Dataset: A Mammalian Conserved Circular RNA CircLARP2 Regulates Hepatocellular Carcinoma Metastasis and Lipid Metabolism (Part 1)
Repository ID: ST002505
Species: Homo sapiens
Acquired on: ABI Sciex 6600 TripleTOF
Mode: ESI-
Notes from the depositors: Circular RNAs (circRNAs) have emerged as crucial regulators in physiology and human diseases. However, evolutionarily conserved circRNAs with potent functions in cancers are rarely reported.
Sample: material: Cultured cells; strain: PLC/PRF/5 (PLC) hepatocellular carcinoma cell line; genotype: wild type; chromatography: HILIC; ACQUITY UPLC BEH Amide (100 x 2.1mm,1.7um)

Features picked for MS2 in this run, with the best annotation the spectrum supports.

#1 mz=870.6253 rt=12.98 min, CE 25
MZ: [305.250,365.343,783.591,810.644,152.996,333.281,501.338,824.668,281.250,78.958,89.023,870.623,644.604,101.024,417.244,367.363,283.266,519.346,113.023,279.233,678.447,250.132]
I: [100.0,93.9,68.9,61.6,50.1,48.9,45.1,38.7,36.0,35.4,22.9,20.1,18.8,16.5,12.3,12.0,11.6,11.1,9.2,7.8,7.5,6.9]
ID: Likely formula C48H90NO10P ([M-H]-, ion C48H89NO10P-). Class: Glycerophospholipids.
Fragment ions: 152.996 C3H6O5P-; 281.250 C18H33O2-; 305.250 C20H33O2-; 333.281 C22H37O2-; 365.343 C24H45O2-; 417.244 C28H33O3-; 501.338 C27H50O6P-; 519.346 C27H52O7P-; 783.591 C45H84O8P- (C3H5NO2 lost); 870.623 C48H89NO10P- (precursor)

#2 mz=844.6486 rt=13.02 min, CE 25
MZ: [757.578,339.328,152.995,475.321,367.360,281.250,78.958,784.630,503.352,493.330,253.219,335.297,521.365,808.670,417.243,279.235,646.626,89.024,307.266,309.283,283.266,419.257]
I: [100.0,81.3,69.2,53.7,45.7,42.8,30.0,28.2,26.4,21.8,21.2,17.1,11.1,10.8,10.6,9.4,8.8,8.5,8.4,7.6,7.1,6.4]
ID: Ion formula C48H91ClNO8-; adduct and structure open. Another ion of the same compound would help confirm this.
Fragment ions: 152.995 C4H6ClO4-; 253.219 C16H29O2-; 281.250 C18H33O2-; 283.266 C18H35O2-; 307.266 C20H35O2-; 335.297 C22H39O2-; 339.328 C22H43O2-; 367.360 C24H47O2-; 417.243 C22H38ClO5-; 419.257 C22H40ClO5-; 475.321 C26H48ClO5-; 503.352 C28H52ClO5-; 757.578 C44H82ClO7- (C4H9NO lost); 808.670 C48H90NO8- (HCl lost)

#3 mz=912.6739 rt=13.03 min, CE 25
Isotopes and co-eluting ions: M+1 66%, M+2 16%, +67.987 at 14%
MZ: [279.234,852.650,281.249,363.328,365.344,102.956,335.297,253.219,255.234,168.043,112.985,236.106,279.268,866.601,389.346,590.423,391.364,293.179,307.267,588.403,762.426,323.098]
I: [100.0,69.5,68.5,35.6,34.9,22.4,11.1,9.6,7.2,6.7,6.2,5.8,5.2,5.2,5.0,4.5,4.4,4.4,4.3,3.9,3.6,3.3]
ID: Level 3: PC 42:3 | C50H94NO8P | [M+HCOO]-.
Fragment ions: 168.043 C4H11NO4P-; 236.106 C9H19NO4P-; 255.234 C16H31O2-; 279.234 C18H31O2-; 281.249 C18H33O2-; 335.297 C22H39O2-; 363.328 C24H43O2-; 365.344 C24H45O2-; 852.650 C49H91NO8P- (C2H4O2 lost)

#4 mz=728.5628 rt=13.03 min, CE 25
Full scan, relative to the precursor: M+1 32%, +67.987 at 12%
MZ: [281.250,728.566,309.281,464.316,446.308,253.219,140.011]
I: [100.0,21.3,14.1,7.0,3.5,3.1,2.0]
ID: Likely formula C41H80NO7P ([M-H]-, ion C41H79NO7P-).
Fragment ions: 281.250 C18H33O2-; 309.281 C20H37O2-; 464.316 C23H47NO6P-; 728.566 C41H79NO7P- (precursor)

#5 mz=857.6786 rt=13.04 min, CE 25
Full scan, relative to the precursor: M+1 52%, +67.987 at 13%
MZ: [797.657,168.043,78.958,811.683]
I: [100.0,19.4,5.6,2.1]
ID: sphingomyelin; SM 42:2;O2; C47H93N2O6P; [M+HCOO]-.
Fragment ions: 168.043 C4H11NO4P-; 797.657 C46H90N2O6P- (C2H4O2 lost)

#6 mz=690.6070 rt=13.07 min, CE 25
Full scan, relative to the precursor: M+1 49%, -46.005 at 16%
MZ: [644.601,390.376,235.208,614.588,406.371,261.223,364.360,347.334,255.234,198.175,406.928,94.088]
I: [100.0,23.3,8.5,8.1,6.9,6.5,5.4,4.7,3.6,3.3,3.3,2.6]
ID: Ion formula C43H80NO5-; adduct and structure open.
Fragment ions: 235.208 C16H27O-; 261.223 C18H29O-; 347.334 C24H43O-; 364.360 C24H46NO-; 390.376 C26H48NO-; 406.371 C26H48NO2-; 644.601 C42H78NO3- (CH2O2 lost)

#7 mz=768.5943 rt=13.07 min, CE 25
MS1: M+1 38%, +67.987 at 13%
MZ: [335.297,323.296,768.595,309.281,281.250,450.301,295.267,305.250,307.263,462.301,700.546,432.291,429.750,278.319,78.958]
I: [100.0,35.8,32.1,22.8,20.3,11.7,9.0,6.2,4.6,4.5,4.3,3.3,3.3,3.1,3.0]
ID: Likely formula C44H84NO7P ([M-H]-, ion C44H83NO7P-).
Fragment ions: 281.250 C18H33O2-; 305.250 C20H33O2-; 309.281 C20H37O2-; 323.296 C21H39O2-; 335.297 C22H39O2-; 450.301 C22H45NO6P-; 462.301 C23H45NO6P-; 700.546 C43H75NO4P- (CH8O3 lost); 768.595 C44H83NO7P- (precursor)

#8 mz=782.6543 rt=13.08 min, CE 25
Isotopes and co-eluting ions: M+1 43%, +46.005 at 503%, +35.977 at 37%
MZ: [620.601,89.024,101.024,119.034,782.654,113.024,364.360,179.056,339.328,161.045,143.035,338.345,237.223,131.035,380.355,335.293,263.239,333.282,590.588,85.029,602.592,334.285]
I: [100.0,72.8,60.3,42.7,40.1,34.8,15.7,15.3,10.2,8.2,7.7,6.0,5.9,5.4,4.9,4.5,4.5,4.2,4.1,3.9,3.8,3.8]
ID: [M-H]- of HexCer 40:1;O2, C46H89NO8.
Fragment ions: 119.034 C4H7O4-; 131.035 C5H7O4-; 143.035 C6H7O4-; 179.056 C6H11O6-; 237.223 C16H29O-; 263.239 C18H31O-; 339.328 C22H43O2-; 364.360 C24H46NO-; 380.355 C24H46NO2-; 620.601 C40H78NO3-; 782.654 C46H88NO8- (precursor)

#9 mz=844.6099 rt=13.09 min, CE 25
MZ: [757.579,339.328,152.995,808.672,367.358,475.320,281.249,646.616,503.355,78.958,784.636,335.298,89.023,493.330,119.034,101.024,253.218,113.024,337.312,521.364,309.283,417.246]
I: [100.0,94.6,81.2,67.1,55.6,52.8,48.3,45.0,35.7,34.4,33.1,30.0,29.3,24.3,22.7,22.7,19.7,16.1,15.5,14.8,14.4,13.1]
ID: Ion formula C46H87NO10P-; adduct and structure open. Class: Glycerophospholipids.
Fragment ions: 152.995 C3H6O5P-; 253.218 C16H29O2-; 281.249 C18H33O2-; 337.312 C22H41O2-; 339.328 C22H43O2-; 367.358 C24H47O2-; 475.320 C25H48O6P-; 493.330 C25H50O7P-; 521.364 C27H54O7P-; 646.616 C42H80NO3-; 757.579 C43H82O8P- (C3H5NO2 lost)

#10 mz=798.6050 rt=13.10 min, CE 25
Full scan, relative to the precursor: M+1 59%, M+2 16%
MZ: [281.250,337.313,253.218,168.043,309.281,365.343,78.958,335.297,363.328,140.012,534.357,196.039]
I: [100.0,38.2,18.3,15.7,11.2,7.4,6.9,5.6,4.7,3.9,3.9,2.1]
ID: PE 18:1_22:1, C45H86NO8P, [M-H]-; phosphatidylethanolamine by its class-specific fragments. Chain lengths come from the fragments; sn-positions and double-bond positions are open.
Fragment ions: 168.043 C4H11NO4P-; 253.218 C16H29O2-; 281.250 C18H33O2-; 309.281 C20H37O2-; 335.297 C22H39O2-; 337.313 C22H41O2-; 363.328 C24H43O2-; 365.343 C24H45O2-

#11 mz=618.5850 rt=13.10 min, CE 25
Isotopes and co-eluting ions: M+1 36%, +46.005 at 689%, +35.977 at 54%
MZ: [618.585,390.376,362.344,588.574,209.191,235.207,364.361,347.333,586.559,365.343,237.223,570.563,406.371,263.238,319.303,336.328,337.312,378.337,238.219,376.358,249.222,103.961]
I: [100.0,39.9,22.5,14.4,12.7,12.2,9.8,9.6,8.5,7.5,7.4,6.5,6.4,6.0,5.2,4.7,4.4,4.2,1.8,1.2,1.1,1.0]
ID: Ion formula C40H76NO3-; adduct and structure open.
Fragment ions: 209.191 C14H25O-; 235.207 C16H27O-; 237.223 C16H29O-; 238.219 C15H28NO-; 336.328 C22H42NO-; 337.312 C22H41O2-; 347.333 C24H43O-; 362.344 C24H44NO-; 365.343 C24H45O2-; 390.376 C26H48NO-; 406.371 C26H48NO2-; 570.563 C39H72NO- (CH4O2 lost); 586.559 C39H72NO2- (CH4O lost); 588.574 C39H74NO2- (CH2O lost); 618.585 C40H76NO3- (precursor)

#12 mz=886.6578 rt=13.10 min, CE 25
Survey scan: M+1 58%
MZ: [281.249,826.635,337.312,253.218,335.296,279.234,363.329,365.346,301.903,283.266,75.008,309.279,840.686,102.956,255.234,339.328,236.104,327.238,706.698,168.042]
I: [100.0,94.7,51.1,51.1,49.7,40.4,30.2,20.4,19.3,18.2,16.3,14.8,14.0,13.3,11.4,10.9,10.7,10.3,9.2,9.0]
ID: Lipid: PC 40:2 (C48H92NO8P, [M+HCOO]-).
Fragment ions: 253.218 C16H29O2-; 255.234 C16H31O2-; 279.234 C18H31O2-; 281.249 C18H33O2-; 283.266 C18H35O2-; 335.296 C22H39O2-; 337.312 C22H41O2-; 339.328 C22H43O2-; 826.635 C47H89NO8P- (C2H4O2 lost)

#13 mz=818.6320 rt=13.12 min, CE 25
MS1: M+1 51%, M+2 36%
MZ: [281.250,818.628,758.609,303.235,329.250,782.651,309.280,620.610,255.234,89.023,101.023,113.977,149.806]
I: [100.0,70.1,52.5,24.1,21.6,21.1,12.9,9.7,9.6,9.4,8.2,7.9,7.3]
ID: [M+Cl]- of HexCer 40:1;O2, C46H89NO8. Another ion of the same compound would help confirm this.
Fragment ions: 255.234 C16H31O2-; 281.250 C18H33O2-; 303.235 C20H31O2-; 309.280 C20H37O2-; 329.250 C22H33O2-; 758.609 C44H85ClNO6- (C2H4O2 lost); 818.628 C46H89ClNO8- (precursor)

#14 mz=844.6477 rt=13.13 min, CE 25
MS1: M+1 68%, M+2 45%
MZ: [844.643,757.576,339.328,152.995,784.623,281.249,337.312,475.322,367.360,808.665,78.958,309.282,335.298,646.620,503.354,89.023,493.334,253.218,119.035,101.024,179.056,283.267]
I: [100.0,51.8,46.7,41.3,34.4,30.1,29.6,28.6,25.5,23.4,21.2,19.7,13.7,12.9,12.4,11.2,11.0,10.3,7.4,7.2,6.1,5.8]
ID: Ion formula C48H91ClNO8-; adduct and structure open. Another ion of the same compound would help confirm this.
Fragment ions: 101.024 C4H5O3-; 119.035 C4H7O4-; 253.218 C16H29O2-; 281.249 C18H33O2-; 337.312 C22H41O2-; 339.328 C22H43O2-; 475.322 C26H48ClO5-; 757.576 C44H82ClO7- (C4H9NO lost); 784.623 C46H87ClNO6- (C2H4O2 lost); 844.643 C48H91ClNO8- (precursor)

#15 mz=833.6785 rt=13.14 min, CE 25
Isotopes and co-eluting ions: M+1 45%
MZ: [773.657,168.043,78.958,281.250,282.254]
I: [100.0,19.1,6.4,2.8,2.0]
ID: Level 3: SM 40:0;O2 | C45H93N2O6P | [M+HCOO]-.
Fragment ions: 168.043 C4H11NO4P-; 773.657 C44H90N2O6P- (C2H4O2 lost)

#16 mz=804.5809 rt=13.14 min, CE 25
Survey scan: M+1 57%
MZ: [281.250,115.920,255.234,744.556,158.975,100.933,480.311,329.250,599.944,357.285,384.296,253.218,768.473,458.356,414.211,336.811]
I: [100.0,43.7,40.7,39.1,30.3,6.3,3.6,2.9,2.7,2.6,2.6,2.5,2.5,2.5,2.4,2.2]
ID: Lipid: PC 16:0_18:1 (C42H82NO8P, [M+HCOO]-).
Fragment ions: 255.234 C16H31O2-; 281.250 C18H33O2-; 744.556 C41H79NO8P- (C2H4O2 lost)

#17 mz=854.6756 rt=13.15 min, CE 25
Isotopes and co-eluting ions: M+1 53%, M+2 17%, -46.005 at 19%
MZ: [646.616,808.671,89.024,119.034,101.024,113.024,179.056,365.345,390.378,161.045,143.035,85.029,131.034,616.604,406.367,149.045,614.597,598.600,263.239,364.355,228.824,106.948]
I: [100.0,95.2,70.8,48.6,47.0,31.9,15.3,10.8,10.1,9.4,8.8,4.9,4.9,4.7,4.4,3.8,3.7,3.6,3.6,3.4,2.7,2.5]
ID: Ion formula C49H92NO10-; adduct and structure open.
Fragment ions: 85.029 C4H5O2-; 119.034 C4H7O4-; 131.034 C5H7O4-; 143.035 C6H7O4-; 161.045 C6H9O5-; 179.056 C6H11O6-; 616.604 C41H78NO2-; 646.616 C42H80NO3-; 808.671 C48H90NO8- (CH2O2 lost)

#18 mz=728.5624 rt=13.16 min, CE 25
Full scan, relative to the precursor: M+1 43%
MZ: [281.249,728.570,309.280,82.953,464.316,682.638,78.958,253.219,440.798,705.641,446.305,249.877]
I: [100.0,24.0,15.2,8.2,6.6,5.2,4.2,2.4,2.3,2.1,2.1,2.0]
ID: Likely formula C41H80NO7P ([M-H]-, ion C41H79NO7P-). Class: Glycerophospholipids.
Fragment ions: 281.249 C18H33O2-; 309.280 C20H37O2-; 464.316 C23H47NO6P-; 728.570 C41H79NO7P- (precursor)

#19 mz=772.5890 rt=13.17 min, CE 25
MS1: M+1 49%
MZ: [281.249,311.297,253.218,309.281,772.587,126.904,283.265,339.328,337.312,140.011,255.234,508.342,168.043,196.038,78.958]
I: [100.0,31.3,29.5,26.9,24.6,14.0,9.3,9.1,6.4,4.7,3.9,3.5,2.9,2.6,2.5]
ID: Level 3: PE 18:1_20:0 | C43H84NO8P | [M-H]-.
Fragment ions: 140.011 C2H7NO4P-; 253.218 C16H29O2-; 281.249 C18H33O2-; 283.265 C18H35O2-; 309.281 C20H37O2-; 311.297 C20H39O2-; 337.312 C22H41O2-; 339.328 C22H43O2-; 772.587 C43H83NO8P- (precursor)

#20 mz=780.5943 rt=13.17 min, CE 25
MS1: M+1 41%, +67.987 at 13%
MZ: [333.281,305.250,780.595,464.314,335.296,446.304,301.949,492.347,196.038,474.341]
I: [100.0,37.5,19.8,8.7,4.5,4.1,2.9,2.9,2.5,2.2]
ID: Likely formula C45H84NO7P ([M-H]-, ion C45H83NO7P-). Class: Glycerophospholipids.
Fragment ions: 305.250 C20H33O2-; 333.281 C22H37O2-; 335.296 C22H39O2-; 446.304 C23H45NO5P-; 780.595 C45H83NO7P- (precursor)
